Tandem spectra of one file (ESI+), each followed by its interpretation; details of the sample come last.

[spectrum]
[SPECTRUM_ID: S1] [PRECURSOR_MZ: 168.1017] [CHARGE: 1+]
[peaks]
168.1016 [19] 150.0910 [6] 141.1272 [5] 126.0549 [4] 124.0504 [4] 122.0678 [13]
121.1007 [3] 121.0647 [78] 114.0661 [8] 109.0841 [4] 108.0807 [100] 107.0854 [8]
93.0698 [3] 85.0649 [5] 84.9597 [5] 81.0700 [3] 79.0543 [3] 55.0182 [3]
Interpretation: Composition C9H14NO2+; not identified further. Elutes at 200 s.
Annotated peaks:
- 168.1016: C9H14NO2+ (precursor)
- 150.0910: C9H12NO+ (loss of H2O)
- 121.0647: C8H9O+ (loss of CH5NO)
- 108.0807: C7H10N+ (loss of C2H4O2)
- 107.0854: C8H11+ (loss of CH3NO2)
- 85.0649: C5H9O+ (loss of C4H5NO)

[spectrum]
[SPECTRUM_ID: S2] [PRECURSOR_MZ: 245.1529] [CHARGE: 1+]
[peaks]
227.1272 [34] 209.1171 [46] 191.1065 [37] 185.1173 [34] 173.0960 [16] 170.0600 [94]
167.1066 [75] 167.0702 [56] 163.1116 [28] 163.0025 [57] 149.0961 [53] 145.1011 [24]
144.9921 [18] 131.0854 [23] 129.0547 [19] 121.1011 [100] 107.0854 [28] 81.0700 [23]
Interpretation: Composition C16H21O2+; not identified further. This ion alone may not settle the call. Elutes at 201 s.
Annotated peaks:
- 191.1065: C12H15O2+ (loss of C4H6)
- 173.0960: C12H13O+ (loss of C4H8O)
- 167.1066: C10H15O2+ (loss of C6H6)
- 163.1116: C11H15O+ (loss of C5H6O)
- 149.0961: C10H13O+ (loss of C6H8O)
- 145.1011: C11H13+ (loss of C5H8O2)
- 131.0854: C10H11+ (loss of C6H10O2)
- 121.1011: C9H13+ (loss of C7H8O2)
- 107.0854: C8H11+ (loss of C8H10O2)
- 81.0700: C6H9+ (loss of C10H12O2)

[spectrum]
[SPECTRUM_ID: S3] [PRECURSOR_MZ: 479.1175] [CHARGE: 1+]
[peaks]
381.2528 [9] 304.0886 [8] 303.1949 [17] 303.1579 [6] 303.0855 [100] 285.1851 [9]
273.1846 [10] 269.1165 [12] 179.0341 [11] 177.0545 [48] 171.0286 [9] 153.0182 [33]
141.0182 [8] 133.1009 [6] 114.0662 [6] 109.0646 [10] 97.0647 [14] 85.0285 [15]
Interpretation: Composition C22H23O12+; not identified further. Class: Flavonoids. Elutes at 210 s.
Annotated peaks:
- 303.0855: C16H15O6+ (loss of C6H8O6)
- 269.1165: C17H17O3+
- 179.0341: C9H7O4+
- 177.0545: C10H9O3+
- 171.0286: C7H7O5+
- 153.0182: C7H5O4+
- 141.0182: C6H5O4+
- 133.1009: C10H13+
- 109.0646: C7H9O+
- 97.0647: C6H9O+
- 85.0285: C4H5O2+

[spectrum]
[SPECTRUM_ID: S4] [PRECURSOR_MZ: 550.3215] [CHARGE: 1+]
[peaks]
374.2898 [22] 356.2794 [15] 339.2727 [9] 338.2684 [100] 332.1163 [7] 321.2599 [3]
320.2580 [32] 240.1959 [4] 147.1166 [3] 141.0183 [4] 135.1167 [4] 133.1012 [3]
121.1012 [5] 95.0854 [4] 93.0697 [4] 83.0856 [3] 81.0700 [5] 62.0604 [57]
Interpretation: Composition C26H48NO11+; not identified further. Elutes at 210 s.
Annotated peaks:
- 374.2898: C20H40NO5+ (loss of C6H8O6)
- 356.2794: C20H38NO4+ (loss of C6H10O7)
- 338.2684: C20H36NO3+
- 320.2580: C20H34NO2+
- 240.1959: C14H26NO2+
- 141.0183: C6H5O4+
- 135.1167: C10H15+
- 121.1012: C9H13+
- 81.0700: C6H9+
- 62.0604: C2H8NO+

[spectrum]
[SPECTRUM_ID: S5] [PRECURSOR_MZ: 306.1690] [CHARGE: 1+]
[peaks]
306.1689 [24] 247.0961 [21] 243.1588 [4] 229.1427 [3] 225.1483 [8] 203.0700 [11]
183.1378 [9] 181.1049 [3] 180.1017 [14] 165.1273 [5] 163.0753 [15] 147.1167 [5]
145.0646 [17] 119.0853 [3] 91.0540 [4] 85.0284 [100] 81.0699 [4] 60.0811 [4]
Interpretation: Composition C17H24NO4+; not identified further. Elutes at 211 s.
Annotated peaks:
- 306.1689: C17H24NO4+ (precursor)
- 247.0961: C14H15O4+ (loss of C3H9N)
- 225.1483: C13H21O3+ (loss of C4H3NO)
- 203.0700: C12H11O3+ (loss of C5H13NO)
- 183.1378: C11H19O2+ (loss of C6H5NO2)
- 180.1017: C10H14NO2+ (loss of C7H10O2)
- 165.1273: C11H17O+ (loss of C6H7NO3)
- 163.0753: C10H11O2+ (loss of C7H13NO2)
- 147.1167: C11H15+ (loss of C6H9NO4)
- 145.0646: C10H9O+ (loss of C7H15NO3)
- 85.0284: C4H5O2+

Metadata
Organism or sample type: Homo sapiens
Mass spectrometer: Q Exactive
Preparation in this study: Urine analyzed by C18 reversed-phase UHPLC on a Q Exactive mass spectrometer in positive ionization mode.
Run details: method: C18 RP-UHPLC positive mode, Q Exactive; material: urine; clinical group: type 1 diabetes
Title: SEED Grants - - Urine
